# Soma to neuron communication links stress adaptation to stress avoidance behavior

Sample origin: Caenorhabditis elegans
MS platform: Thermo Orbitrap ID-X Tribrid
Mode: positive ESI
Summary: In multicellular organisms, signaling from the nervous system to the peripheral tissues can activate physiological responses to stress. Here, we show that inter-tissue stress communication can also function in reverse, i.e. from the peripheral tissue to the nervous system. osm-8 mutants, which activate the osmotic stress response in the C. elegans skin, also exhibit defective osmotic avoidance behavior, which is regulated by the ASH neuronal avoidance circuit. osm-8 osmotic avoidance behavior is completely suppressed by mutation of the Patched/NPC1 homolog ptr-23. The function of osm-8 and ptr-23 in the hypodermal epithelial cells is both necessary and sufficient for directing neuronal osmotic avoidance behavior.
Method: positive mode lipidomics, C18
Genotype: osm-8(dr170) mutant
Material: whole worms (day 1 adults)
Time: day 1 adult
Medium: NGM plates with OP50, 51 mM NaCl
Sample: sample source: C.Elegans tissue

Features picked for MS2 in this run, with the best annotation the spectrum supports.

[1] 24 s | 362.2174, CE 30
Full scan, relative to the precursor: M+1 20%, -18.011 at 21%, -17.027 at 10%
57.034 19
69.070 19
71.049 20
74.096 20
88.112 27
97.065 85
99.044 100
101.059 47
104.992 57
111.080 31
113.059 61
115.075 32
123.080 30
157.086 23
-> Tentative composition C17H32NO7+.
Annotated peaks: 157.086 C8H13O3+; 123.080 C8H11O+; 115.075 C6H11O2+; 113.059 C6H9O2+; 111.080 C7H11O+; 101.059 C5H9O2+; 99.044 C5H7O2+; 97.065 C6H9O+; 71.049 C4H7O+; 69.070 C5H9+; 57.034 C3H5O+

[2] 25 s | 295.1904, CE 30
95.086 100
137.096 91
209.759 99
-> The ion is C17H27O4+.
Annotated peaks: 137.096 C9H13O+; 95.086 C7H11+

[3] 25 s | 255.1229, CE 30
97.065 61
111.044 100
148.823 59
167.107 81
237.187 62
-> The ion is C13H19O5+. This ion alone may not settle the call.
Annotated peaks: 167.107 C10H15O2+ (loss of C3H4O3); 111.044 C6H7O2+; 97.065 C6H9O+

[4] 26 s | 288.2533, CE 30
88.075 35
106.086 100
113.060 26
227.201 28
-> Lauryl diethanolamide, CCCCCCCCCCCC(=O)N(CCO)CCO or a close isomer (C16H33NO3, [M+H]+). Likely class: Fatty Acyls.
Structure candidates for C16H33NO3 [M+H]+, most likely first: Lauryl diethanolamide, CCCCCCCCCCCC(=O)N(CCO)CCO, p=0.16; none of these, p=0.84
Annotated peaks: 113.060 C6H9O2+; 106.086 C4H12NO2+; 88.075 C4H10NO+

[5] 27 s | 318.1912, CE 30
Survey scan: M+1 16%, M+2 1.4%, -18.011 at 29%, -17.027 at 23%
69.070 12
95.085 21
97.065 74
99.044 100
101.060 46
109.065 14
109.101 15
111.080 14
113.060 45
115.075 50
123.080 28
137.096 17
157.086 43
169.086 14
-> The ion is C15H28NO6+.
Annotated peaks: 169.086 C9H13O3+; 157.086 C8H13O3+; 137.096 C9H13O+; 123.080 C8H11O+; 115.075 C6H11O2+; 113.060 C6H9O2+; 111.080 C7H11O+; 109.101 C8H13+; 109.065 C7H9O+; 101.060 C5H9O2+; 99.044 C5H7O2+; 97.065 C6H9O+; 95.085 C7H11+; 69.070 C5H9+

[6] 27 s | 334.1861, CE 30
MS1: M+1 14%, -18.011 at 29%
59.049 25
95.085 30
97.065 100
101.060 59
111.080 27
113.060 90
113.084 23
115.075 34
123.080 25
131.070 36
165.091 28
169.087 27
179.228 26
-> The ion is C15H28NO7+.
Annotated peaks: 165.091 C10H13O2+; 131.070 C6H11O3+; 123.080 C8H11O+; 115.075 C6H11O2+; 113.060 C6H9O2+; 111.080 C7H11O+; 101.060 C5H9O2+; 97.065 C6H9O+; 95.085 C7H11+; 59.049 C3H7O+

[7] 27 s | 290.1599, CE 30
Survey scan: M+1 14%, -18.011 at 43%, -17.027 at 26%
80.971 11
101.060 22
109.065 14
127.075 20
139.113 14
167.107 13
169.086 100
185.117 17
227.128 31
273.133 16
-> The ion is C13H24NO6+.
Annotated peaks: 273.133 C13H21O6+ (loss of NH3); 227.128 C12H19O4+ (loss of CH5NO2); 185.117 C10H17O3+; 169.086 C9H13O3+; 167.107 C10H15O2+; 127.075 C7H11O2+; 109.065 C7H9O+; 101.060 C5H9O2+

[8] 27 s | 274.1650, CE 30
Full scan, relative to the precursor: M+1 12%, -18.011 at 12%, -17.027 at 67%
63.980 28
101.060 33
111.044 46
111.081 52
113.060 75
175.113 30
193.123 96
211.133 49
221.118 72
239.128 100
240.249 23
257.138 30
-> C13H24NO5+; most likely C13H20O5 as [M+NH4]+. No structure assigned.
Structure candidates for C13H20O5 [M+NH4]+, most likely first: CC1CC(C)(C2OC(=O)C(C)C(O)C2C)OC1=O, p=0.20; CC(=O)C1(C)CC2(O)CC(C)(C(C)=O)OC2(C)O1, p=0.08; none of these, p=0.72
Annotated peaks: 257.138 C13H21O5+ (loss of NH3); 239.128 C13H19O4+ (loss of H2O + NH3); 221.118 C13H17O3+ (loss of 2 H2O + NH3); 211.133 C12H19O3+ (loss of CH5NO2); 193.123 C12H17O2+ (loss of CH7NO3); 113.060 C6H9O2+; 111.081 C7H11O+; 111.044 C6H7O2+; 101.060 C5H9O2+

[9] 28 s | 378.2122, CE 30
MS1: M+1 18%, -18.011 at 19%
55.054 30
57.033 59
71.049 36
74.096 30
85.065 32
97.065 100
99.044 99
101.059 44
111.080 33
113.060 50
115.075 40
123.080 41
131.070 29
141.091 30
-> The ion is C17H32NO8+.
Annotated peaks: 141.091 C8H13O2+; 131.070 C6H11O3+; 123.080 C8H11O+; 115.075 C6H11O2+; 113.060 C6H9O2+; 111.080 C7H11O+; 101.059 C5H9O2+; 99.044 C5H7O2+; 97.065 C6H9O+; 85.065 C5H9O+; 71.049 C4H7O+; 57.033 C3H5O+; 55.054 C4H7+

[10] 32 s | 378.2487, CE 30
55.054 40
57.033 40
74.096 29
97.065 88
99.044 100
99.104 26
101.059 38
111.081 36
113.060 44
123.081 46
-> The ion is C18H36NO7+.
Annotated peaks: 123.081 C8H11O+; 113.060 C6H9O2+; 111.081 C7H11O+; 101.059 C5H9O2+; 99.044 C5H7O2+; 97.065 C6H9O+; 57.033 C3H5O+; 55.054 C4H7+

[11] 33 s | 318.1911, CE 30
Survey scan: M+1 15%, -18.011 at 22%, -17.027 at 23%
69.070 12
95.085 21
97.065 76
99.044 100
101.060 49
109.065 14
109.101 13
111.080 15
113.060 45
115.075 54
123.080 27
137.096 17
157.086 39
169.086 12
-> The ion is C15H28NO6+.
Annotated peaks: 169.086 C9H13O3+; 157.086 C8H13O3+; 137.096 C9H13O+; 123.080 C8H11O+; 115.075 C6H11O2+; 113.060 C6H9O2+; 111.080 C7H11O+; 109.101 C8H13+; 109.065 C7H9O+; 101.060 C5H9O2+; 99.044 C5H7O2+; 97.065 C6H9O+; 95.085 C7H11+; 69.070 C5H9+

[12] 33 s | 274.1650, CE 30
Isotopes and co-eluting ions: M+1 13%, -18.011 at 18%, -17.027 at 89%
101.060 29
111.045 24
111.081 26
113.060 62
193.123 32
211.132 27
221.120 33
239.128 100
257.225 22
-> C13H24NO5+; most likely C13H20O5 as [M+NH4]+. No structure assigned.
Structure candidates for C13H20O5 [M+NH4]+, most likely first: CC1CC(C)(C2OC(=O)C(C)C(O)C2C)OC1=O, p=0.19; CC(=O)C1(C)CC2(O)CC(C)(C(C)=O)OC2(C)O1, p=0.08; none of these, p=0.73
Annotated peaks: 239.128 C13H19O4+ (loss of H2O + NH3); 211.132 C12H19O3+ (loss of CH5NO2); 193.123 C12H17O2+ (loss of CH7NO3); 113.060 C6H9O2+; 111.081 C7H11O+; 111.045 C6H7O2+; 101.060 C5H9O2+

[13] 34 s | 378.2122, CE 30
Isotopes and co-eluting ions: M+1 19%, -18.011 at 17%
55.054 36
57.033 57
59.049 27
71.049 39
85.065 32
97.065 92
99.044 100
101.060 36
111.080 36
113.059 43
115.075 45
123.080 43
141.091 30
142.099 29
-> Tentative composition C17H32NO8+.
Annotated peaks: 141.091 C8H13O2+; 123.080 C8H11O+; 115.075 C6H11O2+; 113.059 C6H9O2+; 111.080 C7H11O+; 101.060 C5H9O2+; 99.044 C5H7O2+; 97.065 C6H9O+; 85.065 C5H9O+; 71.049 C4H7O+; 59.049 C3H7O+; 57.033 C3H5O+; 55.054 C4H7+

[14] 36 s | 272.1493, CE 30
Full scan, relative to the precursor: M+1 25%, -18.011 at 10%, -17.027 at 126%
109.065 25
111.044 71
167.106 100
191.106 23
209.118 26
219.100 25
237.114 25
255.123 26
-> The ion is C13H22NO5+.
Annotated peaks: 255.123 C13H19O5+ (loss of NH3); 219.100 C13H15O3+ (loss of 2 H2O + NH3); 191.106 C12H15O2+ (loss of CH7NO3); 167.106 C10H15O2+; 111.044 C6H7O2+; 109.065 C7H9O+

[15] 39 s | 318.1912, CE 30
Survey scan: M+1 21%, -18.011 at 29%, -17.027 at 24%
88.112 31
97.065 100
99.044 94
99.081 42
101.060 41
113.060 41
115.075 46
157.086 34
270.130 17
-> The ion is C15H28NO6+.
Annotated peaks: 157.086 C8H13O3+; 115.075 C6H11O2+; 113.060 C6H9O2+; 101.060 C5H9O2+; 99.081 C6H11O+; 99.044 C5H7O2+; 97.065 C6H9O+

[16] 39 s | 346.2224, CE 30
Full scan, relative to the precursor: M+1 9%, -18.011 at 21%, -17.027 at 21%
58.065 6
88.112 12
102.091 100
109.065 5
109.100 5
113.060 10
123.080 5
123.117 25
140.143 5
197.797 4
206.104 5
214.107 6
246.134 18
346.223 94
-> Tentative composition C17H32NO6+.
Annotated peaks: 346.223 C17H32NO6+ precursor; 246.134 C11H20NO5+; 214.107 C10H16NO4+; 140.143 C9H18N+; 123.117 C9H15+; 123.080 C8H11O+; 113.060 C6H9O2+; 109.065 C7H9O+; 102.091 C5H12NO+; 88.112 C5H14N+; 58.065 C3H8N+

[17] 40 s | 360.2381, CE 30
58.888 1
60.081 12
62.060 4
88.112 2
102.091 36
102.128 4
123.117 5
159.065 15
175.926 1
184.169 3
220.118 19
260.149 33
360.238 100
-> The ion is C18H34NO6+.
Annotated peaks: 360.238 C18H34NO6+ precursor; 260.149 C12H22NO5+; 220.118 C9H18NO5+; 184.169 C11H22NO+; 159.065 C7H11O4+; 123.117 C9H15+; 102.128 C6H16N+; 102.091 C5H12NO+; 88.112 C5H14N+; 62.060 C2H8NO+; 60.081 C3H10N+

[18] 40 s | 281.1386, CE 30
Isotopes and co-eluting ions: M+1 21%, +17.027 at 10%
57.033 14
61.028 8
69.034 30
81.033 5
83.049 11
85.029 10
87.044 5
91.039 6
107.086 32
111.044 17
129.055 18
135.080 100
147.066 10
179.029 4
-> The ion is C15H21O5+.
Structure candidates for C15H22O6 [M+H-H2O]+, most likely first: Cc1ccc(C2OC(CO)C(O)C(C(O)CO)O2)cc1C, p=0.27; Cc1ccc(C2OCC(O)C(C(O)C(O)CO)O2)cc1C, p=0.09; Cc1ccc(C2OCC(O)C(C(O)C(O)CO)O2)c(C)c1, p=0.07; none of these, p=0.57
Annotated peaks: 147.066 C6H11O4+; 135.080 C9H11O+; 129.055 C6H9O3+; 111.044 C6H7O2+; 107.086 C8H11+; 91.039 C3H7O3+; 87.044 C4H7O2+; 85.029 C4H5O2+; 83.049 C5H7O+; 81.033 C5H5O+; 69.034 C4H5O+; 61.028 C2H5O2+; 57.033 C3H5O+

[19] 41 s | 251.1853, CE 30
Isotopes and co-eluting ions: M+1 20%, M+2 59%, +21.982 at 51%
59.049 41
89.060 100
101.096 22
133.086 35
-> C12H27O5+; most likely C12H26O5 as [M+H]+. No structure assigned. Likely class: Organooxygen compounds.
Structure candidates for C12H26O5 [M+H]+, most likely first: Tetraethyleneglycol monobutyl ether, CCCCOCCOCCOCCOCCO, p=0.06; 2-[2-[2-(1-propoxypropan-2-yloxy)ethoxy]ethoxy]ethanol, CCCOCC(C)OCCOCCOCCO, p=0.06; CCCOCCCOCCOCCOCCO (in silico), p=0.04; none of these, p=0.84
Annotated peaks: 133.086 C6H13O3+; 101.096 C6H13O+; 89.060 C4H9O2+; 59.049 C3H7O+

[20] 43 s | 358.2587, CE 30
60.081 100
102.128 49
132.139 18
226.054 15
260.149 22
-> The ion is C19H36NO5+.
Annotated peaks: 260.149 C12H22NO5+ (loss of C7H14); 132.139 C7H18NO+; 102.128 C6H16N+; 60.081 C3H10N+

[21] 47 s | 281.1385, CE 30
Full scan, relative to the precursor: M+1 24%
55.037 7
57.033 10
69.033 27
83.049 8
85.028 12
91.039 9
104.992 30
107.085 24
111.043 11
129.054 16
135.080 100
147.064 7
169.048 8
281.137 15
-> The ion is C15H21O5+.
Structure candidates for C15H22O6 [M+H-H2O]+, most likely first: Cc1ccc(C2OC(CO)C(O)C(C(O)CO)O2)cc1C, p=0.27; Cc1ccc(C2OCC(O)C(C(O)C(O)CO)O2)cc1C, p=0.09; Cc1ccc(C2OCC(O)C(C(O)C(O)CO)O2)c(C)c1, p=0.07; none of these, p=0.57
Annotated peaks: 281.137 C15H21O5+ precursor; 147.064 C6H11O4+; 135.080 C9H11O+; 129.054 C6H9O3+; 111.043 C6H7O2+; 107.085 C8H11+; 91.039 C3H7O3+; 85.028 C4H5O2+; 83.049 C5H7O+; 69.033 C4H5O+; 57.033 C3H5O+

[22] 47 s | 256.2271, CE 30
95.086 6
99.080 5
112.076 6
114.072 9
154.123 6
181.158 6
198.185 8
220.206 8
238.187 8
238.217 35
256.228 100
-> The ion is C15H30NO2+.
Annotated peaks: 256.228 C15H30NO2+ precursor; 238.217 C15H28NO+ (loss of H2O); 220.206 C15H26N+ (loss of 2 H2O); 198.185 C12H24NO+ (loss of C3H6O); 181.158 C12H21O+ (loss of C3H9NO); 154.123 C9H16NO+; 112.076 C6H10NO+; 99.080 C6H11O+; 95.086 C7H11+

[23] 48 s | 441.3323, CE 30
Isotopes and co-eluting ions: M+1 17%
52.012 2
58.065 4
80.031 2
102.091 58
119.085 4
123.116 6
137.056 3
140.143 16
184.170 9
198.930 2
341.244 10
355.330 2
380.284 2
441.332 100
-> The ion is C24H45N2O5+.
Annotated peaks: 441.332 C24H45N2O5+ precursor; 184.170 C11H22NO+; 140.143 C9H18N+; 137.056 C3H9N2O4+; 123.116 C9H15+; 119.085 C9H11+; 102.091 C5H12NO+; 58.065 C3H8N+

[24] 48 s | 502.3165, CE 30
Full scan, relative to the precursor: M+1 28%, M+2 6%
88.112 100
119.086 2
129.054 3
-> Formula only (level 4): ion C29H44NO6+; adduct uncertain.

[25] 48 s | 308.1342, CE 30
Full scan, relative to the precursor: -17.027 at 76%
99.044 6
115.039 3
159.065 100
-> C12H22NO8+; most likely C12H18O8 as [M+NH4]+. No structure assigned.
Structure candidates for C12H18O8 [M+NH4]+, most likely first: 2,3-diacetyloxypropyl 2-acetyloxypropanoate, CC(=O)OCC(COC(=O)C(C)OC(C)=O)OC(C)=O, p=0.11; 2-(3-acetyloxypropanoyloxy)ethyl 3-acetyloxypropanoate, CC(=O)OCCC(=O)OCCOC(=O)CCOC(C)=O, p=0.08; CC(=O)OCC(COC(C)=O)OC(=O)C(C)OC(C)=O (in silico), p=0.03; 5-(1,3-diacetyloxypropan-2-yloxy)-5-oxopentanoic acid, CC(=O)OCC(COC(C)=O)OC(=O)CCCC(=O)O, p=0.03; none of these, p=0.75
Annotated peaks: 159.065 C7H11O4+; 99.044 C5H7O2+

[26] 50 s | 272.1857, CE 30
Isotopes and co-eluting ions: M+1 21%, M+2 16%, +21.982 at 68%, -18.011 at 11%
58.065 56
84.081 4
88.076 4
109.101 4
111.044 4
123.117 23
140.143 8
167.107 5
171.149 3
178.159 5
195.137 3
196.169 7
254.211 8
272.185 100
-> The ion is C14H26NO4+.
Annotated peaks: 272.185 C14H26NO4+ precursor; 196.169 C12H22NO+ (loss of C2H4O3); 195.137 C12H19O2+ (loss of C2H7NO2); 178.159 C12H20N+ (loss of C2H6O4); 167.107 C10H15O2+; 123.117 C9H15+; 111.044 C6H7O2+; 109.101 C8H13+

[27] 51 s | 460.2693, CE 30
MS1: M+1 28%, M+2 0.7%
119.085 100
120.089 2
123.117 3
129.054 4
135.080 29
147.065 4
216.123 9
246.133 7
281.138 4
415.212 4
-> Precursor ion composition C26H38NO6+; no structure assigned.
Annotated peaks: 281.138 C15H21O5+; 246.133 C11H20NO5+; 216.123 C10H18NO4+; 135.080 C9H11O+; 129.054 C6H9O3+; 119.085 C9H11+

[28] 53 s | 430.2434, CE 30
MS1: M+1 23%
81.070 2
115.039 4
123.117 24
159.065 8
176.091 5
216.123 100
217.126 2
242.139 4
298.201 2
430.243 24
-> The ion is C21H36NO8+. Likely class: Carboxylic acids and derivatives.
Annotated peaks: 430.243 C21H36NO8+ precursor; 216.123 C10H18NO4+; 176.091 C7H14NO4+; 159.065 C7H11O4+; 123.117 C9H15+

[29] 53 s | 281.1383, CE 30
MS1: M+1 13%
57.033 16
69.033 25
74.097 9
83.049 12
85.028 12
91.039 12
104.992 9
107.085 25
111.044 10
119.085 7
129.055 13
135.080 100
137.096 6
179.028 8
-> The ion is C15H21O5+.
Structure candidates for C15H22O6 [M+H-H2O]+, most likely first: Cc1ccc(C2OC(CO)C(O)C(C(O)CO)O2)cc1C, p=0.27; Cc1ccc(C2OCC(O)C(C(O)C(O)CO)O2)cc1C, p=0.09; Cc1ccc(C2OCC(O)C(C(O)C(O)CO)O2)c(C)c1, p=0.07; none of these, p=0.57
Annotated peaks: 137.096 C9H13O+; 135.080 C9H11O+; 129.055 C6H9O3+; 119.085 C9H11+; 111.044 C6H7O2+; 107.085 C8H11+; 91.039 C3H7O3+; 85.028 C4H5O2+; 83.049 C5H7O+; 69.033 C4H5O+; 57.033 C3H5O+

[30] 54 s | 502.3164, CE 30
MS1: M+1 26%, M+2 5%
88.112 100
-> Level 4: C29H44NO6+.

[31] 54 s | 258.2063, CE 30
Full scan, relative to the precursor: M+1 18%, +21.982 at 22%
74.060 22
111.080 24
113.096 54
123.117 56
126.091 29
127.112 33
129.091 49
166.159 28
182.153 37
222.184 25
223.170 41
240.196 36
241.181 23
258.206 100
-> The ion is C14H28NO3+.
Annotated peaks: 258.206 C14H28NO3+ precursor; 240.196 C14H26NO2+ (loss of H2O); 223.170 C14H23O2+ (loss of H2O + NH3); 222.184 C14H24NO+ (loss of 2 H2O); 182.153 C11H20NO+ (loss of C3H8O2); 166.159 C11H20N+ (loss of C3H8O3); 129.091 C7H13O2+; 127.112 C8H15O+; 126.091 C7H12NO+; 123.117 C9H15+; 113.096 C7H13O+; 111.080 C7H11O+; 74.060 C3H8NO+

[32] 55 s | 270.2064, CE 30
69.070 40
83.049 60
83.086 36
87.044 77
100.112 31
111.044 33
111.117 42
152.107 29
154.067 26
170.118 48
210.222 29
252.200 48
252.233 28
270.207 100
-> The ion is C15H28NO3+.
Annotated peaks: 270.207 C15H28NO3+ precursor; 170.118 C9H16NO2+; 152.107 C9H14NO+; 111.117 C8H15+; 111.044 C6H7O2+; 100.112 C6H14N+; 87.044 C4H7O2+; 83.086 C6H11+; 83.049 C5H7O+; 69.070 C5H9+

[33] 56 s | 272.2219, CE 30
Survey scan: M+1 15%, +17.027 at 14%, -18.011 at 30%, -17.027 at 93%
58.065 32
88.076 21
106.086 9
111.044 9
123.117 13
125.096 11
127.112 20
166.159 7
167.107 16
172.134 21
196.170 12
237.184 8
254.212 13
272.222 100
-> The ion is C15H30NO3+.
Annotated peaks: 272.222 C15H30NO3+ precursor; 237.184 C15H25O2+ (loss of H2O + NH3); 172.134 C9H18NO2+; 166.159 C11H20N+; 127.112 C8H15O+; 125.096 C8H13O+; 123.117 C9H15+; 111.044 C6H7O2+
